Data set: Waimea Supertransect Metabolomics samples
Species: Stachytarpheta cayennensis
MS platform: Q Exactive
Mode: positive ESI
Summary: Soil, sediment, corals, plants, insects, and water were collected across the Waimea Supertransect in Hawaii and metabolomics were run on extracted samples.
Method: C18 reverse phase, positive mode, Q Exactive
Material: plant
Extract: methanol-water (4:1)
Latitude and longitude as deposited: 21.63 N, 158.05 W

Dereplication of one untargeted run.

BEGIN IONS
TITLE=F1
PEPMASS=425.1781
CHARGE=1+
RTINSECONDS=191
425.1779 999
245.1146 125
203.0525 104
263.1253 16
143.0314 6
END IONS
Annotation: Likely formula C19H30O9 ([M+Na]+, ion C19H30NaO9+).
Fragment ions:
- 143.0314 C4H8NaO4+
- 203.0525 C6H12NaO6+
- 245.1146 C13H18NaO3+
- 263.1253 C13H20NaO4+
- 425.1779 C19H30NaO9+ (precursor)

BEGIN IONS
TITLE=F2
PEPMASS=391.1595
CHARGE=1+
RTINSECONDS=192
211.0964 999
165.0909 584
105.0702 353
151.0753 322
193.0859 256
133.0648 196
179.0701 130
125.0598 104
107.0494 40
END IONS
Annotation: Likely formula C17H26O10 ([M+H]+, ion C17H27O10+). Class: Prenol lipids.
Chance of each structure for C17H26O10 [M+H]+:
- 0.17 Mussaenoside, COC(=O)C1=COC(OC2OC(CO)C(O)C(O)C2O)C2C1CCC2(C)O
- 0.08 COC(=O)C1COC(OC2OC(CO)C(O)C(O)C2O)C2C(CO)=CCC12
- 0.05 COC(=O)C1COC(=O)C2C(C)CC(OC3OC(CO)C(O)C(O)C3O)C12
- 0.05 COC(=O)C1=COC(OCC2OC(O)C(O)C(O)C2O)C2C1CCC2(C)O
- 0.65 none of these
Fragment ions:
- 105.0702 C8H9+
- 107.0494 C7H7O+
- 125.0598 C7H9O2+
- 133.0648 C9H9O+
- 151.0753 C9H11O2+
- 165.0909 C10H13O2+
- 179.0701 C10H11O3+
- 193.0859 C11H13O3+
- 211.0964 C11H15O4+

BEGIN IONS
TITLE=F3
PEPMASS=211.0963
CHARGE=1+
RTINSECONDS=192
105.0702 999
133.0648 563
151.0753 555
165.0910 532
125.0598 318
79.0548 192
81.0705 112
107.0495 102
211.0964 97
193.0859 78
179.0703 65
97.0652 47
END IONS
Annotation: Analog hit: 1-acetyl-2,4-dimethoxybenzene | COc1ccc(C(C)=O)c(OC)c1 | [M+H]+ | delta +30.0106 | +CH2O. So [M+H]+ of C11H14O4. Treat the relationship as a lead only. Possibly an in-source product of F2.
Fragment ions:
- 79.0548 C6H7+
- 105.0702 C8H9+
- 107.0495 C7H7O+
- 125.0598 C7H9O2+
- 133.0648 C9H9O+
- 151.0753 C9H11O2+
- 165.0910 C10H13O2+
- 193.0859 C11H13O3+
- 211.0964 C11H15O4+ (precursor)

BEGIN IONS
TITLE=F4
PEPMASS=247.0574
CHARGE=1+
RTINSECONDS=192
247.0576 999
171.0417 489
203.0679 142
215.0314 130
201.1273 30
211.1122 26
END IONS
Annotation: Likely formula C11H12O5 ([M+Na]+, ion C11H12NaO5+).
Fragment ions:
- 171.0417 C9H8NaO2+
- 203.0679 C10H12NaO3+
- 215.0314 C10H8NaO4+
- 247.0576 C11H12NaO5+ (precursor)

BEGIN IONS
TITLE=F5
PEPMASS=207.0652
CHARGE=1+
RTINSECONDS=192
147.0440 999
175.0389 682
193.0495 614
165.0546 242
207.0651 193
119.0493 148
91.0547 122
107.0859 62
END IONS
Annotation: Ion formula C11H11O4+; adduct and structure open.
Fragment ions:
- 91.0547 C7H7+
- 107.0859 C8H11+
- 119.0493 C8H7O+
- 147.0440 C9H7O2+
- 165.0546 C9H9O3+
- 175.0389 C10H7O3+
- 193.0495 C10H9O4+
- 207.0651 C11H11O4+ (precursor)

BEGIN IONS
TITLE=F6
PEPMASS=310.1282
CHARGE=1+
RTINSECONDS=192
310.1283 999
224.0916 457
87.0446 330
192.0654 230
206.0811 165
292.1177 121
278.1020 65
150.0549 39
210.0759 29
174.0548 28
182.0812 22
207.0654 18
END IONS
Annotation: Ion formula C15H20NO6+; adduct and structure open.
Fragment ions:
- 87.0446 C4H7O2+
- 150.0549 C8H8NO2+
- 174.0548 C10H8NO2+
- 182.0812 C9H12NO3+
- 192.0654 C10H10NO3+
- 206.0811 C11H12NO3+
- 207.0654 C11H11O4+
- 210.0759 C10H12NO4+
- 224.0916 C11H14NO4+
- 292.1177 C15H18NO5+
- 310.1283 C15H20NO6+ (precursor)

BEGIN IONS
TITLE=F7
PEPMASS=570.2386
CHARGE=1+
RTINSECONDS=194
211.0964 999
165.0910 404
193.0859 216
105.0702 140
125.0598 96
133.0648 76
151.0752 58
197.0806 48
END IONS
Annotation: Likely formula C23H36O15 ([M+NH4]+, ion C23H40NO15+). Class: Prenol lipids.
Fragment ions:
- 105.0702 C8H9+
- 125.0598 C7H9O2+
- 133.0648 C9H9O+
- 151.0752 C9H11O2+
- 165.0910 C10H13O2+
- 193.0859 C11H13O3+
- 197.0806 C10H13O4+
- 211.0964 C11H15O4+

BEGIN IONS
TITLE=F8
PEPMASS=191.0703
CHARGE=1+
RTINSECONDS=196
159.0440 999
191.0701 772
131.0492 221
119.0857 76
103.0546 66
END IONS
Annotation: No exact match. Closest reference: Sinapyl alcohol, COc1cc(C=CCO)cc(OC)c1O ([M+H-H2O]+ 193.0859), shifted by -2.0157 (-H2). Ion formula C11H11O3+. The formula is firmer than the structure.
Fragment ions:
- 103.0546 C8H7+
- 119.0857 C9H11+
- 131.0492 C9H7O+
- 159.0440 C10H7O2+
- 191.0701 C11H11O3+ (precursor)

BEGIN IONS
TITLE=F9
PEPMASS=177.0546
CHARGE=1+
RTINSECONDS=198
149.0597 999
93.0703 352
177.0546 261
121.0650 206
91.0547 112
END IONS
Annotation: Ion formula C10H9O3+; adduct and structure open. Class: Benzofurans.
Fragment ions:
- 91.0547 C7H7+
- 93.0703 C7H9+
- 121.0650 C8H9O+
- 149.0597 C9H9O2+
- 177.0546 C10H9O3+ (precursor)

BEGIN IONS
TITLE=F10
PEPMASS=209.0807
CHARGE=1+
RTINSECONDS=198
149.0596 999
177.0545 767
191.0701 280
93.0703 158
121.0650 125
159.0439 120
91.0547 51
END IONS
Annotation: Ion formula C11H13O4+; adduct and structure open.
Fragment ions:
- 91.0547 C7H7+
- 93.0703 C7H9+
- 121.0650 C8H9O+
- 149.0596 C9H9O2+
- 159.0439 C10H7O2+
- 177.0545 C10H9O3+
- 191.0701 C11H11O3+

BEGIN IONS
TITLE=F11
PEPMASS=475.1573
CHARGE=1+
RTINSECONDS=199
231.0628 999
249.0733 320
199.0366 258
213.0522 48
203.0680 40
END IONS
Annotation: Ion formula C22H28NaO10+; adduct and structure open. Class: Prenol lipids.
Chance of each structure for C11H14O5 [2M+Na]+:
- 0.30 Genipin, COC(=O)C1=COC(O)C2C(CO)=CCC12
- 0.70 none of these
Fragment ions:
- 199.0366 C10H8NaO3+
- 203.0680 C10H12NaO3+
- 213.0522 C11H10NaO3+
- 231.0628 C11H12NaO4+
- 249.0733 C11H14NaO5+

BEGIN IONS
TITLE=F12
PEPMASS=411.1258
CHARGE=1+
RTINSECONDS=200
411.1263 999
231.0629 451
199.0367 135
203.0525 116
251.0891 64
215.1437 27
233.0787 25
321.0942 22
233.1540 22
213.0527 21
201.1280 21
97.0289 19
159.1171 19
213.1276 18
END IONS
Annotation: Likely formula C17H24O10 ([M+Na]+, ion C17H24NaO10+).
Chance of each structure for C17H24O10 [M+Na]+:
- 0.10 COC(=O)C1=COC(OC2OC(CO)C(O)C(O)C2O)C2C1=CCC2(C)O
- 0.90 none of these
Fragment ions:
- 97.0289 C5H5O2+
- 159.1171 C12H15+
- 199.0367 C10H8NaO3+
- 201.1280 C14H17O+
- 203.0525 C6H12NaO6+
- 213.0527 C11H10NaO3+
- 213.1276 C15H17O+
- 215.1437 C15H19O+
- 231.0629 C11H12NaO4+
- 233.0787 C11H14NaO4+
- 251.0891 C11H16NaO5+
- 411.1263 C17H24NaO10+ (precursor)

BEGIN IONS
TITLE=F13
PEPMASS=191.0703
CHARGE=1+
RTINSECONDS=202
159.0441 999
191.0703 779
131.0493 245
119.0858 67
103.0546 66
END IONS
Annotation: Ion formula C11H11O3+; adduct and structure open.
Fragment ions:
- 103.0546 C8H7+
- 119.0858 C9H11+
- 131.0493 C9H7O+
- 159.0441 C10H7O2+
- 191.0703 C11H11O3+ (precursor)

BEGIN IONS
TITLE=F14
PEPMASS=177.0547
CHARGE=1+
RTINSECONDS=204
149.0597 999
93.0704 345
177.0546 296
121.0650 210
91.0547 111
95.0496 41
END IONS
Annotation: Ion formula C10H9O3+; adduct and structure open. Class: Benzofurans.
Fragment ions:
- 91.0547 C7H7+
- 93.0704 C7H9+
- 95.0496 C6H7O+
- 121.0650 C8H9O+
- 149.0597 C9H9O2+
- 177.0546 C10H9O3+ (precursor)

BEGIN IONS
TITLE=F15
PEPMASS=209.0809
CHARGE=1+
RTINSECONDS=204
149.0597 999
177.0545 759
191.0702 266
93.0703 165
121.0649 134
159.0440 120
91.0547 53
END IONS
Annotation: Ion formula C11H13O4+; adduct and structure open.
Fragment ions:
- 91.0547 C7H7+
- 93.0703 C7H9+
- 121.0649 C8H9O+
- 149.0597 C9H9O2+
- 159.0440 C10H7O2+
- 177.0545 C10H9O3+
- 191.0702 C11H11O3+

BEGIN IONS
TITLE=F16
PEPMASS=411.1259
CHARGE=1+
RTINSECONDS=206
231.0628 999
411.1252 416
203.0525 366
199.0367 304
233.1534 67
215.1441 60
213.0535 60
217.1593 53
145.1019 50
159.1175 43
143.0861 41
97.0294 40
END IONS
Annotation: Likely formula C17H24O10 ([M+Na]+, ion C17H24NaO10+).
Chance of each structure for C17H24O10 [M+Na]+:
- 0.10 COC(=O)C1=COC(OC2OC(CO)C(O)C(O)C2O)C2C1=CCC2(C)O
- 0.90 none of these
Fragment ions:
- 97.0294 C5H5O2+
- 143.0861 C11H11+
- 145.1019 C11H13+
- 159.1175 C12H15+
- 199.0367 C10H8NaO3+
- 203.0525 C6H12NaO6+
- 213.0535 C11H10NaO3+
- 215.1441 C15H19O+
- 231.0628 C11H12NaO4+
- 411.1252 C17H24NaO10+ (precursor)

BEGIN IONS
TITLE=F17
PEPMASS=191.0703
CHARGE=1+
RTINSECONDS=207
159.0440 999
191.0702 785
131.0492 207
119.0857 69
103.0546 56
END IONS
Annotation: Ion formula C11H11O3+; adduct and structure open.
Fragment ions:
- 103.0546 C8H7+
- 119.0857 C9H11+
- 131.0492 C9H7O+
- 159.0440 C10H7O2+
- 191.0702 C11H11O3+ (precursor)

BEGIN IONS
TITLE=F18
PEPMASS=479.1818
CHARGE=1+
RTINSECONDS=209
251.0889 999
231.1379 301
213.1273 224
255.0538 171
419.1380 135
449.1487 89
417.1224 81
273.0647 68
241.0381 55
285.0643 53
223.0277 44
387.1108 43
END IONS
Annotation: Not annotated.

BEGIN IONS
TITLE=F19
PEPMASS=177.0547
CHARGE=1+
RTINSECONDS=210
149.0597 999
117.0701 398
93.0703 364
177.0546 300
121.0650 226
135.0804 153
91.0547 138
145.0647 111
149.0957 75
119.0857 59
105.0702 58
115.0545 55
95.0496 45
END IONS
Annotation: Ion formula C10H9O3+; adduct and structure open. Class: Benzofurans.
Fragment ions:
- 91.0547 C7H7+
- 93.0703 C7H9+
- 95.0496 C6H7O+
- 105.0702 C8H9+
- 115.0545 C9H7+
- 121.0650 C8H9O+
- 149.0597 C9H9O2+
- 177.0546 C10H9O3+ (precursor)

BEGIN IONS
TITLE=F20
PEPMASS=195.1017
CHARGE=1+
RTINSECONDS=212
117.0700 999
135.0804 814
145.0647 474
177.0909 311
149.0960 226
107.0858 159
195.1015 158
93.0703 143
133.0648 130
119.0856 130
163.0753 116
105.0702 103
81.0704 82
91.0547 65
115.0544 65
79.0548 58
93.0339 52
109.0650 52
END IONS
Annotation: Ion formula C11H15O3+; adduct and structure open.
Fragment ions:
- 79.0548 C6H7+
- 81.0704 C6H9+
- 91.0547 C7H7+
- 93.0339 C6H5O+
- 93.0703 C7H9+
- 105.0702 C8H9+
- 107.0858 C8H11+
- 109.0650 C7H9O+
- 115.0544 C9H7+
- 117.0700 C9H9+
- 119.0856 C9H11+
- 133.0648 C9H9O+
- 135.0804 C9H11O+
- 145.0647 C10H9O+
- 149.0960 C10H13O+
- 163.0753 C10H11O2+
- 177.0909 C11H13O2+
- 195.1015 C11H15O3+ (precursor)

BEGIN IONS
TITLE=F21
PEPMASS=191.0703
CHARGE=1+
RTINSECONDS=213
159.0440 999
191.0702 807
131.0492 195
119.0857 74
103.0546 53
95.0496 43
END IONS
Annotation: Level 3: related to the [M+H-H2O]+ ion of Sinapyl alcohol, COc1cc(C=CCO)cc(OC)c1O, with -H2 (-2.0157 Da). That gives C11H11O3+. The link is tentative.
Fragment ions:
- 95.0496 C6H7O+
- 103.0546 C8H7+
- 119.0857 C9H11+
- 131.0492 C9H7O+
- 159.0440 C10H7O2+
- 191.0702 C11H11O3+ (precursor)

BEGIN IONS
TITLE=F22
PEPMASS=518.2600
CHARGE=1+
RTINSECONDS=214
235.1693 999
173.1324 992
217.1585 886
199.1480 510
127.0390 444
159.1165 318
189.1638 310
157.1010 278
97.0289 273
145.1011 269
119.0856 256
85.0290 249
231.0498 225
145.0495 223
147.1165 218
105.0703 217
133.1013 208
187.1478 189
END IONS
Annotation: Likely formula C24H36O11 ([M+NH4]+, ion C24H40NO11+).
Fragment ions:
- 85.0290 C4H5O2+
- 97.0289 C5H5O2+
- 105.0703 C8H9+
- 119.0856 C9H11+
- 127.0390 C6H7O3+
- 133.1013 C10H13+
- 145.0495 C6H9O4+
- 145.1011 C11H13+
- 147.1165 C11H15+
- 157.1010 C12H13+
- 159.1165 C12H15+
- 173.1324 C13H17+
- 187.1478 C14H19+
- 189.1638 C14H21+
- 199.1480 C15H19+
- 217.1585 C15H21O+
- 231.0498 C9H11O7+
- 235.1693 C15H23O2+

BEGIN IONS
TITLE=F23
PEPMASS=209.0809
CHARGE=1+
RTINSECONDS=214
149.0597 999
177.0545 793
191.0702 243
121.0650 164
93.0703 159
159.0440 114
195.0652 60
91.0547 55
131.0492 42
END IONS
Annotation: Ion formula C11H13O4+; adduct and structure open.
Fragment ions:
- 91.0547 C7H7+
- 93.0703 C7H9+
- 121.0650 C8H9O+
- 131.0492 C9H7O+
- 149.0597 C9H9O2+
- 159.0440 C10H7O2+
- 177.0545 C10H9O3+
- 191.0702 C11H11O3+
- 195.0652 C10H11O4+

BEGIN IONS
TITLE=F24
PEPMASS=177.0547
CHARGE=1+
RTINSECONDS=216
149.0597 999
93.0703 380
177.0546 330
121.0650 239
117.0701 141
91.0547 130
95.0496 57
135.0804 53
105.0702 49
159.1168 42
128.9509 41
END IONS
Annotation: Ion formula C10H9O3+; adduct and structure open. Class: Benzofurans.
Fragment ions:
- 91.0547 C7H7+
- 93.0703 C7H9+
- 95.0496 C6H7O+
- 105.0702 C8H9+
- 121.0650 C8H9O+
- 149.0597 C9H9O2+
- 177.0546 C10H9O3+ (precursor)

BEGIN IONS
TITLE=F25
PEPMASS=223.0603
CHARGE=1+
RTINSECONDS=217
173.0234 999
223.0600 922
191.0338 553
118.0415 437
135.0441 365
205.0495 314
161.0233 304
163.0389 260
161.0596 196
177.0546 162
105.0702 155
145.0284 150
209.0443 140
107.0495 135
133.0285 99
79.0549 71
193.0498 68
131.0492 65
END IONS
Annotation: Ion formula C11H11O5+; adduct and structure open.
Fragment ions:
- 79.0549 C6H7+
- 105.0702 C8H9+
- 107.0495 C7H7O+
- 118.0415 C8H6O+•
- 131.0492 C9H7O+
- 133.0285 C8H5O2+
- 135.0441 C8H7O2+
- 145.0284 C9H5O2+
- 161.0233 C9H5O3+
- 161.0596 C10H9O2+
- 163.0389 C9H7O3+
- 177.0546 C10H9O3+
- 191.0338 C10H7O4+
- 193.0498 C10H9O4+
- 205.0495 C11H9O4+
- 209.0443 C10H9O5+
- 223.0600 C11H11O5+ (precursor)

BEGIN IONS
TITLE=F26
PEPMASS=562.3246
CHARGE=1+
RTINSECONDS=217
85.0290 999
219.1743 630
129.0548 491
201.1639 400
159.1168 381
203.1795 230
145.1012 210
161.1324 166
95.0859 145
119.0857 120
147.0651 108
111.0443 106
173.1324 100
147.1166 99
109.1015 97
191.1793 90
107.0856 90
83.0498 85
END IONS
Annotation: Likely formula C27H44O11 ([M+NH4]+, ion C27H48NO11+).
Fragment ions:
- 83.0498 C5H7O+
- 85.0290 C4H5O2+
- 95.0859 C7H11+
- 107.0856 C8H11+
- 109.1015 C8H13+
- 111.0443 C6H7O2+
- 119.0857 C9H11+
- 129.0548 C6H9O3+
- 145.1012 C11H13+
- 147.0651 C6H11O4+
- 147.1166 C11H15+
- 159.1168 C12H15+
- 161.1324 C12H17+
- 173.1324 C13H17+
- 191.1793 C14H23+
- 201.1639 C15H21+
- 203.1795 C15H23+
- 219.1743 C15H23O+

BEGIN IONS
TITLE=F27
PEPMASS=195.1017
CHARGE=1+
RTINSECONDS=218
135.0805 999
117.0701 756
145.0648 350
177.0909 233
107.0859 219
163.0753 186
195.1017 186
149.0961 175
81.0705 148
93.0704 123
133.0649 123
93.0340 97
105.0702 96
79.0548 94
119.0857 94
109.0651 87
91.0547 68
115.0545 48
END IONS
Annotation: Ion formula C11H15O3+; adduct and structure open.
Fragment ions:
- 79.0548 C6H7+
- 81.0705 C6H9+
- 91.0547 C7H7+
- 93.0340 C6H5O+
- 93.0704 C7H9+
- 105.0702 C8H9+
- 107.0859 C8H11+
- 109.0651 C7H9O+
- 115.0545 C9H7+
- 117.0701 C9H9+
- 119.0857 C9H11+
- 133.0649 C9H9O+
- 135.0805 C9H11O+
- 145.0648 C10H9O+
- 149.0961 C10H13O+
- 163.0753 C10H11O2+
- 177.0909 C11H13O2+
- 195.1017 C11H15O3+ (precursor)

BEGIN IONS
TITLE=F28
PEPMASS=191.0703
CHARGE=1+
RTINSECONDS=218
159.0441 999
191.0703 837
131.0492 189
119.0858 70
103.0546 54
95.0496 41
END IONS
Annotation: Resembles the [M+H-H2O]+ spectrum of Sinapyl alcohol (COc1cc(C=CCO)cc(OC)c1O, m/z 193.0859); the precursor differs by -H2. Ion formula C11H11O3+. Treat the relationship as a lead only. Possibly an in-source product of F23.
Fragment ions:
- 95.0496 C6H7O+
- 103.0546 C8H7+
- 119.0858 C9H11+
- 131.0492 C9H7O+
- 159.0441 C10H7O2+
- 191.0703 C11H11O3+ (precursor)

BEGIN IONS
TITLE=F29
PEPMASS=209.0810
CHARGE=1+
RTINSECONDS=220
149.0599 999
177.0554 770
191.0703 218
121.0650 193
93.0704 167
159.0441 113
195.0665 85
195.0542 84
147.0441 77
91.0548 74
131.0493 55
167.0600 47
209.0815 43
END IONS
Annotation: Ion formula C11H13O4+; adduct and structure open.
Fragment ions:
- 91.0548 C7H7+
- 93.0704 C7H9+
- 121.0650 C8H9O+
- 131.0493 C9H7O+
- 147.0441 C9H7O2+
- 149.0599 C9H9O2+
- 159.0441 C10H7O2+
- 177.0554 C10H9O3+
- 191.0703 C11H11O3+
- 195.0665 C10H11O4+
- 209.0815 C11H13O4+ (precursor)
